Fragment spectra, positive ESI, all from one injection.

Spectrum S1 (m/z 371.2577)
95.085 4.14% C7H11+
159.117 4.13% C12H15+
211.148 6.67% C16H19+
221.153 8.75% C14H21O2+
229.159 14.39% C16H21O+
243.174 5.09% C17H23O+
247.169 6.82% C16H23O2+
277.195 4.94%
295.206 6.62%
313.215 6.67%
317.226 6.68% C24H29+
335.237 35.35% C24H31O+
353.247 63.72% C24H33O2+
371.258 100.00% precursor
Which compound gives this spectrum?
Level 3: related to the [M+H-H2O]+ ion of Hyodeoxycholic acid, CC(CCC(=O)O)C1CCC2C3CC(O)C4CC(O)CCC4(C)C3CCC12C, with -H4 (-4.0313 Da). Ion formula C24H35O3+. The formula is firmer than the structure. RT 693 s.

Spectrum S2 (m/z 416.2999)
60.081 7.14% C3H10N+
69.070 4.86% C5H9+
81.070 8.84% C6H9+
85.028 7.76% C4H5O2+
95.085 10.32% C7H11+
109.101 7.60% C8H13+
121.101 6.40% C9H13+
130.050 3.83% C5H8NO3+
191.179 4.10% C14H23+
209.153 8.26% C13H21O2+
219.174 5.03% C15H23O+
237.185 7.60% C15H25O2+
253.158 14.42%
416.300 100.00% precursor
Identity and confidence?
CAR 15:1;O2, C22H41NO6, [M+H]+; acylcarnitine by its class-specific fragments. RT 694 s.

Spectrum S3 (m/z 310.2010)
60.081 7.29% C3H10N+
81.070 2.16%
85.028 84.38% C4H5O2+
93.070 3.40% C7H9+
105.070 2.01%
111.044 2.81%
121.101 9.15% C9H13+
125.060 1.68%
144.102 2.32%
149.096 17.59% C10H13O+
157.050 3.99% C7H9O4+
167.107 13.89% C10H15O2+
251.128 50.00% C14H19O4+
310.201 100.00% precursor
Best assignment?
Fragments are those of a acylcarnitine. Mass fits CAR 10:3, C17H27NO4, as [M+H]+. RT 694 s.

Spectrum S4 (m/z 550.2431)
148.004 90.19% C2H7NNaO3S+
371.198 2.11%
374.238 1.17%
388.225 2.20%
389.208 14.28%
407.219 18.66%
425.229 100.00% C24H34NaO5+
452.280 1.12%
496.213 6.20%
514.223 30.69%
514.308 2.01%
532.234 32.62% C26H39NNaO7S+
532.321 3.29%
550.244 50.78% precursor
Annotation?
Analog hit: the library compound | CC(CCC(=O)NCCS(=O)(=O)O)C1CCC2C3C(O)CC4CC(=O)CCC4(C)C3CC(O)C12C | [M+Na]+ | delta +13.9793 | +O -H2. Ion C26H41NNaO8S+, neutral C26H41NO8S. Reads as CH2 oxidized to a carbonyl. Treat the relationship as a lead only. RT 694 s.

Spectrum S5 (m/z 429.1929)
105.070 14.07% C8H9+
159.117 15.17% C12H15+
213.164 19.82% C16H21+
215.179 100.00% C16H23+
229.195 37.16% C17H25+
241.195 13.51% C18H25+
253.195 13.46% C19H25+
267.211 84.13% C20H27+
285.221 70.07% C20H29O+
303.232 26.68% C20H31O2+
313.146 19.04% C16H25O4S+
365.178 16.63% C20H29O4S+
411.291 14.76%
429.193 15.16% precursor
Identity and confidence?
Ion C21H33O7S+, likely [M+H]+ of C21H32O7S; structure open. RT 694 s.

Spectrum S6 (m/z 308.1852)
60.081 7.21% C3H10N+
85.028 100.00% C4H5O2+
123.044 1.76%
144.102 2.75%
147.080 31.45% C10H11O+
165.091 25.29% C10H13O2+
249.112 75.59% C14H17O4+
308.185 96.34% precursor
What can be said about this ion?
Ion formula C17H26NO4+; adduct and structure open. RT 695 s.

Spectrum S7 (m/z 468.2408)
122.027 59.13% C3H8NO2S+
159.117 6.12% C12H15+
185.096 7.44% C13H13O+
251.179 10.19% C19H23+
265.195 6.25% C20H25+
275.179 12.45% C21H23+
293.189 21.68% C21H25O+
311.200 100.00% C21H27O2+
329.211 7.62% C21H29O3+
343.172 28.64% C21H27O2S+
432.221 18.51% C24H34NO4S+
450.231 18.05% C24H36NO5S+
451.215 17.71% C24H35O6S+
468.241 15.00% precursor
Best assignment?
Ion formula C24H38NO6S+; adduct and structure open. RT 695 s.

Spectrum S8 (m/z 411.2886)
81.070 34.84% C6H9+
101.060 26.11% C5H9O2+
157.101 23.93% C12H13+
159.117 25.55% C12H15+
191.118 63.16%
213.164 26.07% C16H21+
251.180 25.12% C19H23+
253.195 91.80% C19H25+
267.211 22.36% C20H27+
308.091 23.87%
313.216 48.07% C21H29O2+
393.236 28.95%
393.279 75.35% C27H37O2+
411.289 100.00% precursor
Which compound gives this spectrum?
Ion formula C27H39O3+; adduct and structure open. RT 696 s.

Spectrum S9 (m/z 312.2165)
59.049 0.51%
60.081 8.69% C3H10N+
67.054 2.43% C5H7+
81.070 2.20% C6H9+
85.028 40.23% C4H5O2+
93.070 3.27% C7H9+
123.117 25.63% C9H15+
144.102 1.77% C7H14NO2+
151.112 6.45% C10H15O+
169.122 3.03% C10H17O2+
253.143 23.72% C14H21O4+
312.217 100.00% precursor
Annotation?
Fragments are those of a acylcarnitine. Mass fits CAR 10:2, C17H29NO4, as [M+H]+. RT 696 s.

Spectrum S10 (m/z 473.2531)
95.085 13.01% C7H11+
109.101 15.42% C8H13+
141.091 17.03% C8H13O2+
267.138 64.16% C18H19O2+
269.153 14.60% C18H21O2+
311.128 13.34% C19H19O4+
313.143 100.00% C19H21O4+
339.158 14.28% C21H23O4+
391.226 32.50% C26H31O3+
409.237 48.61% C26H33O4+
419.221 18.97% C27H31O4+
427.247 14.48% C26H35O5+
437.232 63.67% C27H33O5+
455.242 49.61% C27H35O6+
Identity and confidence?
Ion formula C27H37O7+; adduct and structure open. RT 696 s.

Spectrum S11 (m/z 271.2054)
81.070 6.95% C6H9+
107.086 6.38% C8H11+
121.101 5.52% C9H13+
133.101 6.25% C10H13+
145.101 8.96% C11H13+
157.101 15.59% C12H13+
159.117 19.17% C12H15+
171.117 10.05% C13H15+
197.132 11.25% C15H17+
199.148 9.09% C15H19+
211.148 6.45% C16H19+
253.159 9.89%
253.195 90.77% C19H25+
271.205 100.00% precursor
Which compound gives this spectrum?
Ion formula C19H27O+; adduct and structure open. Likely class: Steroids and steroid derivatives. RT 697 s.

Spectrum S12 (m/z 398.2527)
60.081 9.64% C3H10N+
71.049 3.26% C4H7O+
81.070 4.22% C6H9+
85.028 18.49% C4H5O2+
95.085 4.15% C7H11+
107.086 3.27% C8H11+
109.101 3.26% C8H13+
121.101 3.21% C9H13+
133.101 13.59% C10H13+
135.117 3.45% C10H15+
159.117 5.78% C12H15+
162.022 5.21%
177.127 3.63% C12H17O+
398.253 100.00% precursor
What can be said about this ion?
Fragments are those of a acylcarnitine. Mass fits CAR 14:3;O2, C21H35NO6, as [M+H]+. RT 697 s.

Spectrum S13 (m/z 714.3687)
60.045 8.63% C2H6NO+
84.044 6.03% C4H6NO+
92.079 1.42%
96.044 1.82%
97.029 1.66%
98.060 2.91%
126.055 48.80% C6H8NO2+
127.039 1.73%
138.055 22.13% C7H8NO2+
144.066 27.05% C6H10NO3+
168.065 11.96% C8H10NO3+
186.076 54.00% C8H12NO4+
204.087 100.00% C8H14NO5+
299.237 2.58%
Best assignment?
Ion formula C35H56NO14+; adduct and structure open. RT 698 s.

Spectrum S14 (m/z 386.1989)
81.070 54.08% C6H9+
85.028 49.66% C4H5O2+
88.039 57.61% C3H6NO2+
93.070 42.15% C7H9+
95.086 53.56% C7H11+
119.085 53.53% C9H11+
133.101 49.79% C10H13+
161.132 55.14% C12H17+
179.143 39.44% C12H19O+
187.148 72.38% C14H19+
229.159 46.44% C16H21O+
247.169 61.72% C16H23O2+
368.189 97.26% C19H30NO4S+
386.199 100.00% precursor
Which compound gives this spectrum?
Ion formula C19H32NO5S+; adduct and structure open. RT 698 s.

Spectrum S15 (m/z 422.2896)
100.076 11.90% C5H10NO+
130.050 12.94% C5H8NO3+
148.003 10.47%
209.132 20.74% C16H17+
293.189 13.09% C21H25O+
311.200 12.57% C21H27O2+
315.211 19.76%
333.221 88.23% C24H29O+
350.248 27.39% C24H32NO+
351.232 100.00% C24H31O2+
368.258 27.47% C24H34NO2+
369.242 56.79% C24H33O3+
386.269 26.56% C24H36NO3+
404.280 51.22% C24H38NO4+
What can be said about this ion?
Ion formula C24H40NO5+; adduct and structure open. Likely class: Steroids and steroid derivatives. RT 700 s.

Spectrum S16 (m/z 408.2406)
69.070 17.77% C5H9+
95.085 16.97% C7H11+
99.080 28.74% C6H11O+
111.117 10.25% C8H15+
122.027 27.05% C3H8NO2S+
135.117 17.43% C10H15+
141.091 17.16% C8H13O2+
159.102 41.87% C8H15O3+
216.105 16.88% C10H18NO2S+
232.136 24.26% C11H22NO2S+
251.200 56.10% C16H27O2+
269.211 18.15% C16H29O3+
372.220 100.00% C19H34NO4S+
390.230 51.81% C19H36NO5S+
Identity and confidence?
Ion C19H38NO6S+, likely [M+H]+ of C19H37NO6S; structure open. RT 701 s.

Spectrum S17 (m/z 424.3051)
85.028 8.39% C4H5O2+
95.085 6.36% C7H11+
100.076 11.10% C5H10NO+
157.101 6.92% C12H13+
211.148 6.32% C16H19+
227.143 11.72% C16H19O+
235.148 5.37%
253.159 8.54%
317.226 34.57%
335.236 100.00% C24H31O+
352.263 71.92% C24H34NO+
353.247 34.52% C24H33O2+
370.274 65.62% C24H36NO2+
388.285 14.17% C24H38NO3+
What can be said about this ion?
Ion formula C24H42NO5+; adduct and structure open. RT 702 s.

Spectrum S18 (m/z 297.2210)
85.065 4.58% C5H9O+
95.085 4.10% C7H11+
145.101 5.32% C11H13+
147.117 5.39% C11H15+
157.101 5.27% C12H13+
159.117 10.38% C12H15+
171.117 4.09% C13H15+
213.164 5.04% C16H21+
215.143 4.26% C15H19O+
223.148 6.48% C17H19+
239.179 9.25% C18H23+
253.195 10.13% C19H25+
279.210 27.86% C21H27+
297.221 100.00% precursor
What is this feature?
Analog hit: pregnenolone | CC(=O)C1CCC2C3CC=C4CC(O)CCC4(C)C3CCC12C | [M+H-H2O]+ | delta -2.0157 | -H2. Ion formula C21H29O+. The scaffold is a hypothesis. RT 702 s.

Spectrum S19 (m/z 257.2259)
81.070 4.15% C6H9+
83.085 2.41% C6H11+
95.085 5.73% C7H11+
107.085 2.38% C8H11+
109.101 5.17% C8H13+
121.101 3.95% C9H13+
133.101 1.75% C10H13+
135.117 6.34% C10H15+
147.117 9.50% C11H15+
149.133 5.03% C11H17+
161.132 10.96% C12H17+
175.148 13.37% C13H19+
201.164 3.21% C15H21+
257.226 100.00% precursor
What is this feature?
Ion formula C19H29+; adduct and structure open. RT 702 s.

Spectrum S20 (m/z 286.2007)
60.081 9.75% C3H10N+
73.028 1.24%
85.028 100.00% C4H5O2+
104.071 2.43%
125.096 23.49% C8H13O+
143.107 10.05% C8H15O2+
144.102 3.10%
227.127 47.80% C12H19O4+
268.214 1.32%
286.201 84.67% precursor
What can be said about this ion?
Ion formula C15H28NO4+; adduct and structure open. RT 702 s.

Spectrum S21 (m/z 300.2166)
60.081 14.95% C3H10N+
69.070 7.45% C5H9+
85.028 91.94% C4H5O2+
95.085 1.03%
111.117 14.07% C8H15+
121.101 1.74%
139.112 27.98% C9H15O+
144.102 3.18%
157.122 2.31%
171.065 5.84% C8H11O4+
241.143 36.23% C13H21O4+
282.230 1.54%
300.216 100.00% precursor
Identity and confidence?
CAR 9:1, C16H29NO4, [M+H]+; acylcarnitine by its class-specific fragments. RT 703 s.

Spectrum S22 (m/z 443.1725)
121.065 22.35% C8H9O+
241.158 10.55% C17H21O+
267.174 11.47% C19H23O+
269.189 7.87% C19H25O+
281.190 7.82% C20H25O+
291.174 9.11%
309.185 26.61%
327.195 33.15%
345.206 20.62% C21H29O4+
363.216 100.00% C21H31O5+
379.262 12.84%
407.258 7.94%
425.266 18.29%
443.174 24.77% precursor
Annotation?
Ion C21H31O8S+, likely [M+H]+ of C21H30O8S; structure open. RT 705 s.
Candidates for C21H30O8S [M+H]+, with the chance of each: Cortisol 21-sulfate, CC12CCC(=O)C=C1CCC1C2C(O)CC2(C)C1CCC2(O)C(=O)COS(=O)(=O)O: 0.13 | other: 0.87

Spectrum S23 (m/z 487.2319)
81.070 8.09% C6H9+
95.085 6.18% C7H11+
109.065 8.04% C7H9O+
109.101 6.73% C8H13+
121.101 8.62% C9H13+
127.075 10.77% C7H11O2+
241.158 19.53% C17H21O+
251.143 9.05% C18H19O+
269.153 71.04% C18H21O2+
297.148 14.53% C19H21O3+
315.159 100.00% C19H23O4+
343.154 13.43% C20H23O5+
423.215 15.25% C26H31O5+
469.223 7.01% C27H33O7+
What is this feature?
Ion formula C27H35O8+; adduct and structure open. RT 705 s.

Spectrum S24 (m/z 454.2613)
121.101 7.80% C9H13+
122.027 5.08% C3H8NO2S+
147.117 3.87%
159.117 4.75% C12H15+
239.179 5.69% C18H23+
253.195 28.54% C19H25+
255.211 7.57% C19H27+
279.210 20.85% C21H27+
297.221 100.00% C21H29O+
315.230 6.15%
418.240 12.40% C24H36NO3S+
436.252 15.56% C24H38NO4S+
437.235 27.29% C24H37O5S+
454.263 63.38% precursor
What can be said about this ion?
Ion formula C24H40NO5S+; adduct and structure open. Likely class: Steroids and steroid derivatives. RT 705 s.

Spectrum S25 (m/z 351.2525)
81.070 11.35% C6H9+
109.101 14.42% C8H13+
121.101 13.45% C9H13+
133.101 14.20% C10H13+
145.101 13.26% C11H13+
147.117 14.99% C11H15+
157.102 25.66% C12H13+
159.117 18.03% C12H15+
253.195 71.53% C19H25+
271.204 14.15%
279.210 35.03% C21H27+
297.221 100.00% C21H29O+
315.231 32.40% C21H31O2+
333.242 12.98% C21H33O3+
Identity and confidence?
Ion C21H35O4+, likely [M+H]+ of C21H34O4; structure open. Likely class: Steroids and steroid derivatives. RT 706 s.

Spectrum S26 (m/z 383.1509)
97.065 13.09% C6H9O+
135.117 13.94% C10H15+
147.117 13.55% C11H15+
159.117 10.49% C12H15+
161.132 10.41% C12H17+
173.132 10.54% C13H17+
213.163 30.66% C16H21+
239.179 24.26% C18H23+
255.174 21.73% C18H23O+
257.190 21.61% C18H25O+
267.174 34.30%
285.185 100.00% C19H25O2+
303.195 96.19% C19H27O3+
383.152 45.58% precursor
Which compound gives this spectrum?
C19H27O6S+ fits the precursor and fragments; [M+H]+ of C19H26O6S. Structure not assigned. RT 706 s.

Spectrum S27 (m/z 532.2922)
126.022 31.81% C2H8NO3S+
196.027 28.10% C5H10NO5S+
253.195 63.92% C19H25+
255.210 100.00% C19H27+
271.205 21.70% C19H27O+
283.242 23.47% C21H31+
293.226 21.62%
335.237 41.77% C24H31O+
353.247 12.78% C24H33O2+
460.251 67.92% C26H38NO4S+
478.262 46.04% C26H40NO5S+
496.272 21.96% C26H42NO6S+
497.276 10.36%
514.284 12.15% C26H44NO7S+
Identity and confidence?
Ion C26H46NO8S+, likely [M+H]+ of C26H45NO8S; structure open. RT 706 s.

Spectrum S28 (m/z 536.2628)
126.055 1.75%
148.004 75.44%
204.087 1.66%
392.257 1.11%
393.239 8.41%
410.266 6.55%
411.250 56.93% C24H36NaO4+
413.267 3.06%
420.299 2.10%
438.298 3.79%
456.307 2.53%
500.243 8.29%
518.254 23.23%
536.265 100.00% precursor
What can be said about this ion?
Level 3: C26H43NO7S | [M+Na]+ | C1C(=O)CCC2(C)C1CC(O)C1C2CC(O)C2(C)C(C(C)CCC(=O)NCCS(=O)(=O)O)CCC12 or isomer. RT 707 s.

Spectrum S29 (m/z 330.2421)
80.049 10.89% C5H6N+
85.028 1.52% C4H5O2+
94.065 3.78% C6H8N+
121.101 3.19% C9H13+
147.117 1.86% C11H15+
157.101 1.40% C12H13+
159.117 2.38% C12H15+
253.195 26.46% C19H25+
255.211 2.63% C19H27+
283.205 4.41% C20H27O+
294.222 1.35% C21H28N+
295.206 2.44% C21H27O+
312.235 2.41%
330.243 100.00% precursor
Annotation?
Ion formula C21H32NO2+; adduct and structure open. RT 707 s.

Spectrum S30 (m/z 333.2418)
85.065 17.15% C5H9O+
95.085 7.18% C7H11+
147.117 8.16% C11H15+
159.117 9.04% C12H15+
215.143 9.38% C15H19O+
223.148 8.30%
241.158 6.75%
253.195 7.54%
255.210 7.19% C19H27+
279.210 36.89% C21H27+
285.221 9.28%
297.221 100.00% C21H29O+
315.232 34.13% C21H31O2+
333.244 18.74% precursor
Best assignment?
C21H32O3, [M+H]+: Alfaxalone or an isomer (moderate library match). CC(=O)C1CCC2C3CCC4CC(O)CCC4(C)C3C(=O)CC12C. RT 710 s.

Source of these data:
Species: Homo sapiens
Sample: method: LC-MS/MS positive, data-dependent MS2 setting IE0; material: meconium
Title: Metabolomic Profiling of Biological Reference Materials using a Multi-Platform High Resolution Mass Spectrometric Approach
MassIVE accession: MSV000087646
